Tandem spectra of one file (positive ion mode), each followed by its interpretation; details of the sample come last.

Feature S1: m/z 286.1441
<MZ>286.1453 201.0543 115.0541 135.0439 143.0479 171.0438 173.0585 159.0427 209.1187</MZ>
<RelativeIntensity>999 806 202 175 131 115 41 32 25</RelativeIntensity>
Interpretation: Level 2: Piperine | C17H19NO3 | [M+H]+ | O=C(C=CC=Cc1ccc2c(c1)OCO2)N1CCCCC1. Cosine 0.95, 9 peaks. Elutes at 37 s.
Fragment ions: 286.1453 C17H20NO3+ (precursor) | 201.0543 C12H9O3+ from *C(=O)C=CC=Cc1ccc2c(c1)OCO2 | 171.0438 C11H7O2+ | 135.0439 C8H7O2+ | 115.0541 C9H7+

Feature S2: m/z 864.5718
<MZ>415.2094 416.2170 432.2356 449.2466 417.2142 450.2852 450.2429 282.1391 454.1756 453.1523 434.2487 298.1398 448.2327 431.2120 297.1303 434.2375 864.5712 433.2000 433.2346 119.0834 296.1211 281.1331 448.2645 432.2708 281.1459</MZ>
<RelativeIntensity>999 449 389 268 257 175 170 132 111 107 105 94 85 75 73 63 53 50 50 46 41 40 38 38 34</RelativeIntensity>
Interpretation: Unassigned. Elutes at 42 s.

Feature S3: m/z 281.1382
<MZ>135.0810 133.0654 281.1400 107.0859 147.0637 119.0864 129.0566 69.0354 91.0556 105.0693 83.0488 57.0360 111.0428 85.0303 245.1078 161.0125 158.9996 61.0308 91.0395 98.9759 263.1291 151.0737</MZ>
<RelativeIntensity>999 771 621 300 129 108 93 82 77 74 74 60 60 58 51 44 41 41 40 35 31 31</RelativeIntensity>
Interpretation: Ion formula C15H21O5+; adduct and structure open. Estimated probability 0.99. Elutes at 45 s.
Fragment ions: 281.1400 C15H21O5+ (precursor) | 135.0810 C9H11O+ | 133.0654 C9H9O+ | 119.0864 C9H11+ | 107.0859 C8H11+ | 105.0693 C8H9+ | 83.0488 C5H7O+

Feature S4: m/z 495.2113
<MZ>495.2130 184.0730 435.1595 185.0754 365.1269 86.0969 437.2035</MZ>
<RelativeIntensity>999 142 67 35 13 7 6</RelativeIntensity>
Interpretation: No annotation. Elutes at 62 s.

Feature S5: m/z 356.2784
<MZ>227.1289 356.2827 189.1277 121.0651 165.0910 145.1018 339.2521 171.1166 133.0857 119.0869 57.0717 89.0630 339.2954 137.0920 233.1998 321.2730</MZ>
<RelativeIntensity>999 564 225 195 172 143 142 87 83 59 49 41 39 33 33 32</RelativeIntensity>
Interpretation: Ion formula C20H38NO4+; adduct and structure open. Estimated probability 1.00. Elutes at 76 s.
Fragment ions: 356.2827 C20H38NO4+ (precursor) | 339.2521 C20H35O4+ | 227.1289 C12H19O4+ | 189.1277 C13H17O+ | 171.1166 C13H15+ | 165.0910 C10H13O2+ | 145.1018 C11H13+ | 121.0651 C8H9O+ | 119.0869 C9H11+

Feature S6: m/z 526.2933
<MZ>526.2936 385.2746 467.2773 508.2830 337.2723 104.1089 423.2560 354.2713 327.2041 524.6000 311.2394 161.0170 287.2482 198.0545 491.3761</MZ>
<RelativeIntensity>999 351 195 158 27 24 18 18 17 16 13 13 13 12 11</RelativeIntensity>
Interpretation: [M+H]+ of LPE 22:6, C27H44NO7P (rule-based lipid annotation). The chain is known only by its carbons and double bonds. Elutes at 76 s.
Fragment ions: 526.2936 C27H45NO7P+ (precursor) | 508.2830 C27H43NO6P+ | 467.2773 C25H42NO5P+• | 423.2560 C27H35O4+ | 385.2746 C25H37O3+ | 337.2723 C21H37O3+

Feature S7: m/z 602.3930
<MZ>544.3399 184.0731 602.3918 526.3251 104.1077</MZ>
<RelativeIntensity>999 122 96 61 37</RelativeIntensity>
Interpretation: Unassigned. Elutes at 77 s.

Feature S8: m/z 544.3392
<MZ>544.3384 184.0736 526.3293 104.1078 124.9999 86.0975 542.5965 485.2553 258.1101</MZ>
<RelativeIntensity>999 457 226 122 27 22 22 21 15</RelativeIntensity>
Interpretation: LPC 20:4, C28H50NO7P, [M+H]+; lysophosphatidylcholine by its class-specific fragments. Double-bond position and branching are not determined. May be an in-source fragment of S7. Elutes at 79 s.
Fragment ions: 544.3384 C28H51NO7P+ (precursor) | 526.3293 C28H49NO6P+ | 184.0736 C5H15NO4P+ | 124.9999 C2H6O4P+ | 104.1078 C5H14NO+ | 86.0975 C5H12N+

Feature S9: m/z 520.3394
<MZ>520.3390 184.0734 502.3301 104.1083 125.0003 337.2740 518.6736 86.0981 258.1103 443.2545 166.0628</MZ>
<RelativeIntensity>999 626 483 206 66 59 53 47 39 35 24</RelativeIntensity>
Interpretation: Fragments are those of a lysophosphatidylcholine. Mass fits LPC 18:2, C26H50NO7P, as [M+H]+. Double-bond position and branching are not determined. Elutes at 81 s.
Fragment ions: 520.3390 C26H51NO7P+ (precursor) | 502.3301 C26H49NO6P+ | 443.2545 C23H40O6P+ | 337.2740 C21H37O3+ | 258.1103 C8H21NO6P+ | 184.0734 C5H15NO4P+ | 125.0003 C2H6O4P+

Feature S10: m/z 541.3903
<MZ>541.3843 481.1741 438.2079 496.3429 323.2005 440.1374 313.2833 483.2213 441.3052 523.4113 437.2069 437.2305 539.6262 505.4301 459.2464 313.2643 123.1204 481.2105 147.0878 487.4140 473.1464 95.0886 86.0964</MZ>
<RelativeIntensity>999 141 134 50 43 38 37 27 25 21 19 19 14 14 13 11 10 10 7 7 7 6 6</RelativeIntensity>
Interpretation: No confident match or formula. Elutes at 89 s.

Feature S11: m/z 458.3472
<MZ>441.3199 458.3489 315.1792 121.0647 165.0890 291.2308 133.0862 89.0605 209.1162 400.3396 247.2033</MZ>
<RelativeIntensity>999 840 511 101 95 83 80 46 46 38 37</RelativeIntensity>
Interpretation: C25H48NO6+; most likely C25H44O6 as [M+NH4]+. No structure assigned. Class: Benzene and substituted derivatives. Estimated probability 0.99. Elutes at 91 s.
Candidates for C25H44O6 [M+NH4]+, with the chance of each: CCCCCCC(C)(C)c1ccc(OCCOCCOCCOCCOCCO)cc1 50% | CCCCCCCCCc1ccc(OCCOCCOCCOCCOCCO)cc1 6% | CCC(C)CCC(CC)c1ccc(OCCOCCOCCOCCOCCO)cc1 4% | CCCCCC(C)(CC)c1ccc(OCCOCCOCCOCCOCCO)cc1 4% | none of these 36%
Fragment ions: 458.3489 C25H48NO6+ (precursor) | 441.3199 C25H45O6+ | 315.1792 C16H27O6+ | 209.1162 C12H17O3+ | 121.0647 C8H9O+

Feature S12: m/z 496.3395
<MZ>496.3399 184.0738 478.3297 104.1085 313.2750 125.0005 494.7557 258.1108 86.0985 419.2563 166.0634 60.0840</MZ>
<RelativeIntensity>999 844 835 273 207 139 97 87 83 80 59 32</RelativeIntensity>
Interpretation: [M+H]+ of LPC 16:0, C24H50NO7P (rule-based lipid annotation). Elutes at 93 s.
Fragment ions: 496.3399 C24H51NO7P+ (precursor) | 478.3297 C24H49NO6P+ | 419.2563 C21H40O6P+ | 313.2750 C19H37O3+ | 258.1108 C8H21NO6P+ | 184.0738 C5H15NO4P+ | 166.0634 C5H13NO3P+ | 125.0005 C2H6O4P+

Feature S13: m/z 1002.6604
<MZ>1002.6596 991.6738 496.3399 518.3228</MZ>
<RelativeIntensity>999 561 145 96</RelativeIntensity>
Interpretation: No annotation. Elutes at 98 s.

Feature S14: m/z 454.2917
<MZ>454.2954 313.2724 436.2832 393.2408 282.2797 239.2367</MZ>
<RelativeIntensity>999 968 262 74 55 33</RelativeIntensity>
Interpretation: Level 3: LPE 16:0 | C21H44NO7P | [M+H]+. The spectrum gives chain length, not branching or attachment site. Elutes at 99 s.
Fragment ions: 454.2954 C21H45NO7P+ (precursor) | 436.2832 C21H43NO6P+ | 393.2408 C19H38O6P+ | 313.2724 C19H37O3+ | 282.2797 C18H36NO+

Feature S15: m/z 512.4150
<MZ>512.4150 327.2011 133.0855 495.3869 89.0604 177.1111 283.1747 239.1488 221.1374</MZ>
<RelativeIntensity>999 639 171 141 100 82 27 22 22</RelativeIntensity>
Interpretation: C26H58NO8+; most likely C26H54O8 as [M+NH4]+. No structure assigned. Class: Organooxygen compounds. Estimated probability 0.97. Elutes at 99 s.
Candidates for C26H54O8 [M+NH4]+, with the chance of each: Dodecylheptaglycol, CCCCCCCCCCCCOCCOCCOCCOCCOCCOCCOCCO 18% | CCCCCCCCCCC(C)OCCOCCOCCOCCOCCOCCOCCO (in silico) 7% | CCCCCCCC(CCCC)OCCOCCOCCOCCOCCOCCOCCO 6% | none of these 69%
Fragment ions: 512.4150 C26H58NO8+ (precursor) | 495.3869 C26H55O8+ | 327.2011 C14H31O8+ | 283.1747 C12H27O7+ | 133.0855 C6H13O3+ | 89.0604 C4H9O2+

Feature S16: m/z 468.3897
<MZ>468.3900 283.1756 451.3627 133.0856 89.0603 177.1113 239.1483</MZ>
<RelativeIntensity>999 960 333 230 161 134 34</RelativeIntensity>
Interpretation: C24H54NO7+; most likely C24H50O7 as [M+NH4]+. No structure assigned. Estimated probability 0.98. Elutes at 104 s.
Candidates for C24H50O7 [M+NH4]+, with the chance of each: Hexaethylene glycol monododecyl ether, CCCCCCCCCCCCOCCOCCOCCOCCOCCOCCO 45% | CCCCCCCCCCC(C)OCCOCCOCCOCCOCCOCCO (in silico) 4% | CCCCCCCC(CCCC)OCCOCCOCCOCCOCCOCCO 3% | none of these 48%
Fragment ions: 468.3900 C24H54NO7+ (precursor) | 451.3627 C24H51O7+ | 283.1756 C12H27O7+

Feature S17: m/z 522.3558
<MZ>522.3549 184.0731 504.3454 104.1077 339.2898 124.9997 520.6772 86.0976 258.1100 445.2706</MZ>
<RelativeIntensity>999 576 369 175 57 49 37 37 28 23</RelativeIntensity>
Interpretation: Lipid: LPC 18:1 (C26H52NO7P, [M+H]+). The chain is known only by its carbons and double bonds. Elutes at 104 s.
Fragment ions: 522.3549 C26H53NO7P+ (precursor) | 504.3454 C26H51NO6P+ | 445.2706 C23H42O6P+ | 339.2898 C21H39O3+ | 258.1100 C8H21NO6P+ | 184.0731 C5H15NO4P+ | 124.9997 C2H6O4P+ | 104.1077 C5H14NO+ | 86.0976 C5H12N+

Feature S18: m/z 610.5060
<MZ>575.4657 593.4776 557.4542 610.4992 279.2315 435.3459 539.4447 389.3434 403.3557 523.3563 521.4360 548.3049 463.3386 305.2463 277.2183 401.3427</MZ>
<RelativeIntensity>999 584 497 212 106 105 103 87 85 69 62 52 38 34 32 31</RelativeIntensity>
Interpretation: C36H68NO6+; most likely C36H64O6 as [M+NH4]+. No structure assigned. Estimated probability 0.97. Elutes at 113 s.
Fragment ions: 610.4992 C36H68NO6+ (precursor) | 593.4776 C36H65O6+ | 575.4657 C36H63O5+ | 557.4542 C36H61O4+ | 539.4447 C36H59O3+ | 521.4360 C36H57O2+ | 435.3459 C27H47O4+ | 403.3557 C27H47O2+ | 389.3434 C26H45O2+ | 279.2315 C18H31O2+

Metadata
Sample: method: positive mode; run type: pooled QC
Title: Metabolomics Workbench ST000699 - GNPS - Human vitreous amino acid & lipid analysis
Keywords: Metabolomics Workbench, ST000699, MS analysis
Repository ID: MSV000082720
